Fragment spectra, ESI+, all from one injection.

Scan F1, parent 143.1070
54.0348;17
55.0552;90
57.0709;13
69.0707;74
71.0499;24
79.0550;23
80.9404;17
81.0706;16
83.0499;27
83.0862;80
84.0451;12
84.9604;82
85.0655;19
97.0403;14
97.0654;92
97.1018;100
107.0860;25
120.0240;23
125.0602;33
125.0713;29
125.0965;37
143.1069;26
C8H15O2+; most likely C8H14O2 as [M+H]+. No structure assigned. Estimated probability 0.83. tR 7.9 min.
Peaks:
  143.1069 = C8H15O2+ precursor
  125.0965 = C8H13O+ (H2O lost)
  107.0860 = C8H11+ (2 H2O lost)
  97.1018 = C7H13+ (CH2O2 lost)
  97.0654 = C6H9O+ (C2H6O lost)
  85.0655 = C5H9O+ (C3H6O lost)
  83.0862 = C6H11+ (C2H4O2 lost)
  83.0499 = C5H7O+ (C3H8O lost)
  81.0706 = C6H9+ (C2H6O2 lost)
  79.0550 = C6H7+ (C2H8O2 lost)
  71.0499 = C4H7O+ (C4H8O lost)
  69.0707 = C5H9+ (C3H6O2 lost)
  57.0709 = C4H9+ (C4H6O2 lost)
  55.0552 = C4H7+ (C4H8O2 lost)

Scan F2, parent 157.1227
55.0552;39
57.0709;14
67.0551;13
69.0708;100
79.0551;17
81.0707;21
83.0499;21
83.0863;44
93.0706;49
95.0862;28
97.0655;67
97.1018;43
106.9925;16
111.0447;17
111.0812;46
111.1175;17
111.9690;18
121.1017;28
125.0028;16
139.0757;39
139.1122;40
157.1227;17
C9H17O2+; most likely C9H16O2 as [M+H]+. No structure assigned. Estimated probability 0.99. tR 8.0 min.
Peaks:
  157.1227 = C9H17O2+ precursor
  139.1122 = C9H15O+ (H2O lost)
  121.1017 = C9H13+ (2 H2O lost)
  111.1175 = C8H15+ (CH2O2 lost)
  111.0812 = C7H11O+ (C2H6O lost)
  97.1018 = C7H13+ (C2H4O2 lost)
  97.0655 = C6H9O+ (C3H8O lost)
  95.0862 = C7H11+ (C2H6O2 lost)
  93.0706 = C7H9+ (C2H8O2 lost)
  83.0863 = C6H11+ (C3H6O2 lost)
  83.0499 = C5H7O+ (C4H10O lost)
  81.0707 = C6H9+ (C3H8O2 lost)
  79.0551 = C6H7+ (C3H10O2 lost)
  69.0708 = C5H9+ (C4H8O2 lost)
  67.0551 = C5H7+ (C4H10O2 lost)
  57.0709 = C4H9+
  55.0552 = C4H7+

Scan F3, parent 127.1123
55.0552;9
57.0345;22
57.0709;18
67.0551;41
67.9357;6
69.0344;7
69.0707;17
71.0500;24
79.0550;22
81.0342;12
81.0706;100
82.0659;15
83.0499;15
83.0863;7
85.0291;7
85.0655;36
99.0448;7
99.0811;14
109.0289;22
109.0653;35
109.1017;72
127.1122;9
Ion formula C8H15O+; adduct and structure open. Estimated probability 1.00. tR 7.8 min.
Peaks:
  127.1122 = C8H15O+ precursor
  109.1017 = C8H13+ (H2O lost)
  99.0811 = C6H11O+ (C2H4 lost)
  85.0655 = C5H9O+ (C3H6 lost)
  83.0863 = C6H11+ (C2H4O lost)
  83.0499 = C5H7O+ (C3H8 lost)
  81.0706 = C6H9+ (C2H6O lost)
  79.0550 = C6H7+ (C2H8O lost)
  71.0500 = C4H7O+ (C4H8 lost)
  69.0707 = C5H9+ (C3H6O lost)
  69.0344 = C4H5O+ (C4H10 lost)
  67.0551 = C5H7+ (C3H8O lost)
  57.0709 = C4H9+ (C4H6O lost)
  57.0345 = C3H5O+ (C5H10 lost)
  55.0552 = C4H7+ (C4H8O lost)

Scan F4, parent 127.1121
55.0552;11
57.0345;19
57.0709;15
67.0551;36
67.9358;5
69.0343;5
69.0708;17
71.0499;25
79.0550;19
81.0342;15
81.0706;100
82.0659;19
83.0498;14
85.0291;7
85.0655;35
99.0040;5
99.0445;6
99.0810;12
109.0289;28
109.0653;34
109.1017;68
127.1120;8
Ion formula C8H15O+; adduct and structure open. Estimated probability 1.00. tR 8.1 min.
Peaks:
  127.1120 = C8H15O+ precursor
  109.1017 = C8H13+ (H2O lost)
  99.0810 = C6H11O+ (C2H4 lost)
  85.0655 = C5H9O+ (C3H6 lost)
  83.0498 = C5H7O+ (C3H8 lost)
  81.0706 = C6H9+ (C2H6O lost)
  79.0550 = C6H7+ (C2H8O lost)
  71.0499 = C4H7O+ (C4H8 lost)
  69.0708 = C5H9+ (C3H6O lost)
  69.0343 = C4H5O+ (C4H10 lost)
  67.0551 = C5H7+ (C3H8O lost)
  57.0709 = C4H9+ (C4H6O lost)
  57.0345 = C3H5O+ (C5H10 lost)
  55.0552 = C4H7+ (C4H8O lost)

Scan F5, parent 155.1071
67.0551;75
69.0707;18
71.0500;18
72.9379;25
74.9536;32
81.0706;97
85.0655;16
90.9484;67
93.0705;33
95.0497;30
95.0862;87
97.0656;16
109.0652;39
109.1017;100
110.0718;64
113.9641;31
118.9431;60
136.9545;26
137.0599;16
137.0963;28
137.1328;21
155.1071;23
C9H15O2+; most likely C9H14O2 as [M+H]+. No structure assigned. Estimated probability 0.85. tR 8.2 min.
Peaks:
  155.1071 = C9H15O2+ precursor
  137.0963 = C9H13O+ (H2O lost)
  109.1017 = C8H13+ (CH2O2 lost)
  109.0652 = C7H9O+ (C2H6O lost)
  97.0656 = C6H9O+ (C3H6O lost)
  95.0862 = C7H11+ (C2H4O2 lost)
  95.0497 = C6H7O+ (C3H8O lost)
  93.0705 = C7H9+ (C2H6O2 lost)
  85.0655 = C5H9O+ (C4H6O lost)
  81.0706 = C6H9+ (C3H6O2 lost)
  71.0500 = C4H7O+ (C5H8O lost)
  69.0707 = C5H9+ (C4H6O2 lost)
  67.0551 = C5H7+ (C4H8O2 lost)

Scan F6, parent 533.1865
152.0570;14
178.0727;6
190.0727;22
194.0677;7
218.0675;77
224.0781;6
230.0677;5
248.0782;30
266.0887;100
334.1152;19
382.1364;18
Unassigned. tR 7.9 min.

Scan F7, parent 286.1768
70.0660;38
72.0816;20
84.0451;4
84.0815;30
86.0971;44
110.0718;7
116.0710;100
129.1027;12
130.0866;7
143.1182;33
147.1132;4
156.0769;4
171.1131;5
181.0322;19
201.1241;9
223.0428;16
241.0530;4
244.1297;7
C13H24N3O4+; most likely C13H23N3O4 as [M+H]+. No structure assigned. Likely class: Carboxylic acids and derivatives. Estimated probability 0.96. tR 8.1 min.
Peaks:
  244.1297 = C10H18N3O4+ (C3H6 lost)
  201.1241 = C9H17N2O3+ (C4H7NO lost)
  171.1131 = C8H15N2O2+
  156.0769 = C6H10N3O2+
  147.1132 = C6H15N2O2+
  143.1182 = C7H15N2O+
  130.0866 = C6H12NO2+
  129.1027 = C6H13N2O+
  116.0710 = C5H10NO2+
  110.0718 = C5H8N3+
  86.0971 = C5H12N+
  84.0815 = C5H10N+
  84.0451 = C4H6NO+
  72.0816 = C4H10N+
  70.0660 = C4H8N+
Candidates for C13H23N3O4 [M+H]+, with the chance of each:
  Gly-Ile-Pro, CCC(C)C(NC(=O)CN)C(=O)N1CCCC1C(=O)O: 33%
  CC(C)CC(N)C(=O)NCC(=O)N1CCCC1C(=O)O: 4%
  Gly-Leu-Pro, CC(C)CC(NC(=O)CN)C(=O)N1CCCC1C(=O)O: 4%
  none of these: 59%

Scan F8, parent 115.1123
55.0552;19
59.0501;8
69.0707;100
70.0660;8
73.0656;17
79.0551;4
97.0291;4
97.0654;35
C7H15O+; most likely C7H14O as [M+H]+. No structure assigned. Likely class: Organooxygen compounds. Estimated probability 0.94. tR 8.0 min.
Peaks:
  73.0656 = C4H9O+ (C3H6 lost)
  69.0707 = C5H9+ (C2H6O lost)
  59.0501 = C3H7O+ (C4H8 lost)
  55.0552 = C4H7+ (C3H8O lost)

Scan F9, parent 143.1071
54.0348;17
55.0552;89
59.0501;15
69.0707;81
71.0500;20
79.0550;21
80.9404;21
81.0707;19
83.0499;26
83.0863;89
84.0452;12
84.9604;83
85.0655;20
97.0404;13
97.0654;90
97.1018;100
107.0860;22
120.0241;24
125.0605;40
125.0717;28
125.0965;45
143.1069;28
C8H15O2+; most likely C8H14O2 as [M+H]+. No structure assigned. Estimated probability 0.83. tR 7.7 min.
Peaks:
  143.1069 = C8H15O2+ precursor
  125.0965 = C8H13O+ (H2O lost)
  107.0860 = C8H11+ (2 H2O lost)
  97.1018 = C7H13+ (CH2O2 lost)
  97.0654 = C6H9O+ (C2H6O lost)
  85.0655 = C5H9O+ (C3H6O lost)
  83.0863 = C6H11+ (C2H4O2 lost)
  83.0499 = C5H7O+ (C3H8O lost)
  81.0707 = C6H9+ (C2H6O2 lost)
  79.0550 = C6H7+ (C2H8O2 lost)
  71.0500 = C4H7O+ (C4H8O lost)
  69.0707 = C5H9+ (C3H6O2 lost)
  59.0501 = C3H7O+ (C5H8O lost)
  55.0552 = C4H7+ (C4H8O2 lost)

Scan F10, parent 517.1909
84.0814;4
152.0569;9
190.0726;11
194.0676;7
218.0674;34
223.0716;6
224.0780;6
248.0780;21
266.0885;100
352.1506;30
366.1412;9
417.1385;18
Not annotated. tR 8.3 min.

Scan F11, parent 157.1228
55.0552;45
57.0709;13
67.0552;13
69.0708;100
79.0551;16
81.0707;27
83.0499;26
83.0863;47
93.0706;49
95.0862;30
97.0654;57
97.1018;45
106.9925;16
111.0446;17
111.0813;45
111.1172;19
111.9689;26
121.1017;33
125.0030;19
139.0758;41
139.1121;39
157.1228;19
C9H17O2+; most likely C9H16O2 as [M+H]+. No structure assigned. Estimated probability 0.99. tR 7.4 min.
Peaks:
  157.1228 = C9H17O2+ precursor
  139.1121 = C9H15O+ (H2O lost)
  121.1017 = C9H13+ (2 H2O lost)
  111.1172 = C8H15+ (CH2O2 lost)
  111.0813 = C7H11O+ (C2H6O lost)
  97.1018 = C7H13+ (C2H4O2 lost)
  97.0654 = C6H9O+ (C3H8O lost)
  95.0862 = C7H11+ (C2H6O2 lost)
  93.0706 = C7H9+ (C2H8O2 lost)
  83.0863 = C6H11+ (C3H6O2 lost)
  83.0499 = C5H7O+ (C4H10O lost)
  81.0707 = C6H9+ (C3H8O2 lost)
  79.0551 = C6H7+ (C3H10O2 lost)
  69.0708 = C5H9+ (C4H8O2 lost)
  67.0552 = C5H7+ (C4H10O2 lost)
  57.0709 = C4H9+
  55.0552 = C4H7+

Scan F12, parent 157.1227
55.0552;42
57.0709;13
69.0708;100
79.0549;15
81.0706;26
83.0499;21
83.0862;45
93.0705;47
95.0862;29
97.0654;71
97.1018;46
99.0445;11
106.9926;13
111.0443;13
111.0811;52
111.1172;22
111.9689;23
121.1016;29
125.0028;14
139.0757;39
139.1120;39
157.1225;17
C9H17O2+; most likely C9H16O2 as [M+H]+. No structure assigned. Estimated probability 0.99. tR 8.3 min.
Peaks:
  157.1225 = C9H17O2+ precursor
  139.1120 = C9H15O+ (H2O lost)
  121.1016 = C9H13+ (2 H2O lost)
  111.1172 = C8H15+ (CH2O2 lost)
  111.0811 = C7H11O+ (C2H6O lost)
  99.0445 = C5H7O2+ (C4H10 lost)
  97.1018 = C7H13+ (C2H4O2 lost)
  97.0654 = C6H9O+ (C3H8O lost)
  95.0862 = C7H11+ (C2H6O2 lost)
  93.0705 = C7H9+ (C2H8O2 lost)
  83.0862 = C6H11+ (C3H6O2 lost)
  83.0499 = C5H7O+ (C4H10O lost)
  81.0706 = C6H9+ (C3H8O2 lost)
  79.0549 = C6H7+ (C3H10O2 lost)
  69.0708 = C5H9+ (C4H8O2 lost)
  57.0709 = C4H9+
  55.0552 = C4H7+

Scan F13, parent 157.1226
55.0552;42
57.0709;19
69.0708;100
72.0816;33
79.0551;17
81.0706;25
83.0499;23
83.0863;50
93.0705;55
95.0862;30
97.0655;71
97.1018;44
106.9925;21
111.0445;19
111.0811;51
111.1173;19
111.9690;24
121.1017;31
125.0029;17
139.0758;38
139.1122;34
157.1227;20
C9H17O2+; most likely C9H16O2 as [M+H]+. No structure assigned. Estimated probability 0.99. tR 7.7 min.
Peaks:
  157.1227 = C9H17O2+ precursor
  139.1122 = C9H15O+ (H2O lost)
  121.1017 = C9H13+ (2 H2O lost)
  111.1173 = C8H15+ (CH2O2 lost)
  111.0811 = C7H11O+ (C2H6O lost)
  97.1018 = C7H13+ (C2H4O2 lost)
  97.0655 = C6H9O+ (C3H8O lost)
  95.0862 = C7H11+ (C2H6O2 lost)
  93.0705 = C7H9+ (C2H8O2 lost)
  83.0863 = C6H11+ (C3H6O2 lost)
  83.0499 = C5H7O+ (C4H10O lost)
  81.0706 = C6H9+ (C3H8O2 lost)
  79.0551 = C6H7+ (C3H10O2 lost)
  69.0708 = C5H9+ (C4H8O2 lost)
  57.0709 = C4H9+
  55.0552 = C4H7+

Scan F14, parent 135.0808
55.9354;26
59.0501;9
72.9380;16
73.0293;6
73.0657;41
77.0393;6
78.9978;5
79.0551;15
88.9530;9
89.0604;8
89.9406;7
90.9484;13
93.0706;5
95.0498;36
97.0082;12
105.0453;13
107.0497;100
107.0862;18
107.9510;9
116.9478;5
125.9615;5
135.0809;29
Ion formula C9H11O+; adduct and structure open. Estimated probability 1.00. tR 7.8 min.
Peaks:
  135.0809 = C9H11O+ precursor
  107.0862 = C8H11+ (CO lost)
  107.0497 = C7H7O+ (C2H4 lost)
  95.0498 = C6H7O+ (C3H4 lost)
  93.0706 = C7H9+ (C2H2O lost)
  79.0551 = C6H7+ (C3H4O lost)
  77.0393 = C6H5+ (C3H6O lost)
  59.0501 = C3H7O+ (C6H4 lost)

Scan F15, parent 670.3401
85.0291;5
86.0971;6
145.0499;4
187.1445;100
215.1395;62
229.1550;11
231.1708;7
No confident match or formula. tR 8.3 min.

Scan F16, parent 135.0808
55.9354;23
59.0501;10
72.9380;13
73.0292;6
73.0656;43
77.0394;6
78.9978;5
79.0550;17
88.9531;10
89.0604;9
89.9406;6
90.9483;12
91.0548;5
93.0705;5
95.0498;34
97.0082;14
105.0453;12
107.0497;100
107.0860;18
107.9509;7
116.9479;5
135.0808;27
Ion formula C9H11O+; adduct and structure open. Estimated probability 1.00. tR 8.1 min.
Peaks:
  135.0808 = C9H11O+ precursor
  107.0860 = C8H11+ (CO lost)
  107.0497 = C7H7O+ (C2H4 lost)
  95.0498 = C6H7O+ (C3H4 lost)
  93.0705 = C7H9+ (C2H2O lost)
  91.0548 = C7H7+ (C2H4O lost)
  79.0550 = C6H7+ (C3H4O lost)
  77.0394 = C6H5+ (C3H6O lost)
  59.0501 = C3H7O+ (C6H4 lost)

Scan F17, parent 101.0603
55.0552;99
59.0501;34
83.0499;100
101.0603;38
C5H9O2+; most likely C5H8O2 as [M+H]+. No structure assigned. Estimated probability 0.96. tR 8.0 min.
Peaks:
  101.0603 = C5H9O2+ precursor
  83.0499 = C5H7O+ (H2O lost)
  59.0501 = C3H7O+ (C2H2O lost)
  55.0552 = C4H7+ (CH2O2 lost)
Candidates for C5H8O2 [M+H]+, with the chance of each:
  5-valerolactone, O=C1CCCCO1: 47%
  pent-2-enoic acid, CCC=CC(=O)O: 9%
  4-ethyloxetan-2-one, CCC1CC(=O)O1: 5%
  none of these: 39%

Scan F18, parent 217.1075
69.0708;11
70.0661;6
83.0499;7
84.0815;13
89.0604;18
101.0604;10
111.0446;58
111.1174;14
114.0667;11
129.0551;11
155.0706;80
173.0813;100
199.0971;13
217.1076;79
C10H17O5+ fits the precursor and fragments; [M+H]+ of C10H16O5. Structure not assigned. tR 7.5 min.
Peaks:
  217.1076 = C10H17O5+ precursor
  199.0971 = C10H15O4+ (H2O lost)
  173.0813 = C8H13O4+ (C2H4O lost)
  155.0706 = C8H11O3+ (C2H6O2 lost)
  129.0551 = C6H9O3+ (C4H8O2 lost)
  111.1174 = C8H15+
  111.0446 = C6H7O2+
  101.0604 = C5H9O2+
  89.0604 = C4H9O2+
  83.0499 = C5H7O+
  69.0708 = C5H9+

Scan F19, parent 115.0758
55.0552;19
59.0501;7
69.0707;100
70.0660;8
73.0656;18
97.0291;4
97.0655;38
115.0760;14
C6H11O2+; most likely C6H10O2 as [M+H]+. No structure assigned. Likely class: Lactones. Estimated probability 0.99. tR 8.0 min.
Peaks:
  115.0760 = C6H11O2+ precursor
  97.0655 = C6H9O+ (H2O lost)
  73.0656 = C4H9O+ (C2H2O lost)
  69.0707 = C5H9+ (CH2O2 lost)
  59.0501 = C3H7O+ (C3H4O lost)
  55.0552 = C4H7+ (C2H4O2 lost)

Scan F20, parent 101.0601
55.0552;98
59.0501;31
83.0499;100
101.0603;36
Ion formula C5H9O2+; adduct and structure open. Likely class: Lactones. Possibly formed in the source. Estimated probability 1.00. tR 8.3 min.
Peaks:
  101.0603 = C5H9O2+ precursor
  83.0499 = C5H7O+ (H2O lost)
  59.0501 = C3H7O+ (C2H2O lost)
  55.0552 = C4H7+ (CH2O2 lost)

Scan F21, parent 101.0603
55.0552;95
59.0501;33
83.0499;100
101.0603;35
Ion formula C5H9O2+; adduct and structure open. Possibly formed in the source. Estimated probability 1.00. tR 7.5 min.
Peaks:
  101.0603 = C5H9O2+ precursor
  83.0499 = C5H7O+ (H2O lost)
  59.0501 = C3H7O+ (C2H2O lost)
  55.0552 = C4H7+ (CH2O2 lost)

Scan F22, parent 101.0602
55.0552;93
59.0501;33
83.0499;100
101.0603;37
Ion formula C5H9O2+; adduct and structure open. Likely class: Lactones. Estimated probability 1.00. tR 7.8 min.
Peaks:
  101.0603 = C5H9O2+ precursor
  83.0499 = C5H7O+ (H2O lost)
  59.0501 = C3H7O+ (C2H2O lost)
  55.0552 = C4H7+ (CH2O2 lost)

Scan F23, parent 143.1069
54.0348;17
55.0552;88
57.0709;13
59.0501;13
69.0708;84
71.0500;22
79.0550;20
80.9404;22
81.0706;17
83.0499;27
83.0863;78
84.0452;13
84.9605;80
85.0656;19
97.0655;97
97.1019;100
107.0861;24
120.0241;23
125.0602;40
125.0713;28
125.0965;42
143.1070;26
C8H15O2+; most likely C8H14O2 as [M+H]+. No structure assigned. Estimated probability 0.83. tR 8.2 min.
Peaks:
  143.1070 = C8H15O2+ precursor
  125.0965 = C8H13O+ (H2O lost)
  107.0861 = C8H11+ (2 H2O lost)
  97.1019 = C7H13+ (CH2O2 lost)
  97.0655 = C6H9O+ (C2H6O lost)
  85.0656 = C5H9O+ (C3H6O lost)
  83.0863 = C6H11+ (C2H4O2 lost)
  83.0499 = C5H7O+ (C3H8O lost)
  81.0706 = C6H9+ (C2H6O2 lost)
  79.0550 = C6H7+ (C2H8O2 lost)
  71.0500 = C4H7O+ (C4H8O lost)
  69.0708 = C5H9+ (C3H6O2 lost)
  59.0501 = C3H7O+ (C5H8O lost)
  57.0709 = C4H9+ (C4H6O2 lost)
  55.0552 = C4H7+ (C4H8O2 lost)

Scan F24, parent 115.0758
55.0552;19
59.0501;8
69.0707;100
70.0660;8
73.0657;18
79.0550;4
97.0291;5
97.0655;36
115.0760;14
C6H11O2+; most likely C6H10O2 as [M+H]+. No structure assigned. Likely class: Lactones. Estimated probability 0.99. tR 7.5 min.
Peaks:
  115.0760 = C6H11O2+ precursor
  97.0655 = C6H9O+ (H2O lost)
  79.0550 = C6H7+ (2 H2O lost)
  73.0657 = C4H9O+ (C2H2O lost)
  69.0707 = C5H9+ (CH2O2 lost)
  59.0501 = C3H7O+ (C3H4O lost)
  55.0552 = C4H7+ (C2H4O2 lost)

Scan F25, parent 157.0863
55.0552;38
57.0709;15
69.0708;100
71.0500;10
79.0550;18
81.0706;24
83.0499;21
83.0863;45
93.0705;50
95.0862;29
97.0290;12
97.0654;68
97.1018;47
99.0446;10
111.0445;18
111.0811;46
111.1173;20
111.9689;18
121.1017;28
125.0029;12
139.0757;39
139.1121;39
Ion formula C8H13O3+; adduct and structure open. Estimated probability 0.99. tR 8.1 min.
Peaks:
  139.0757 = C8H11O2+ (H2O lost)
  111.0811 = C7H11O+ (CH2O2 lost)
  111.0445 = C6H7O2+ (C2H6O lost)
  99.0446 = C5H7O2+ (C3H6O lost)
  97.0654 = C6H9O+ (C2H4O2 lost)
  97.0290 = C5H5O2+ (C3H8O lost)
  95.0862 = C7H11+ (CH2O3 lost)
  93.0705 = C7H9+ (CH2O2 + H2O lost)
  83.0863 = C6H11+ (C2H2O3 lost)
  83.0499 = C5H7O+ (C3H6O2 lost)
  81.0706 = C6H9+ (C2H4O3 lost)
  79.0550 = C6H7+ (C2H6O3 lost)
  71.0500 = C4H7O+ (C4H6O2 lost)
  69.0708 = C5H9+ (C3H4O3 lost)
  57.0709 = C4H9+
  55.0552 = C4H7+

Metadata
Species: Mus musculus
MS platform: Q-Exactive
Study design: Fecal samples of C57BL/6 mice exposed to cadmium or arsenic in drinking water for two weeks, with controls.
Sample metadata: strain: C57BL/6; medium: drinking water; material: feces; time: 2 weeks exposure; method: nanoLC Q-Exactive positive DDA
Title: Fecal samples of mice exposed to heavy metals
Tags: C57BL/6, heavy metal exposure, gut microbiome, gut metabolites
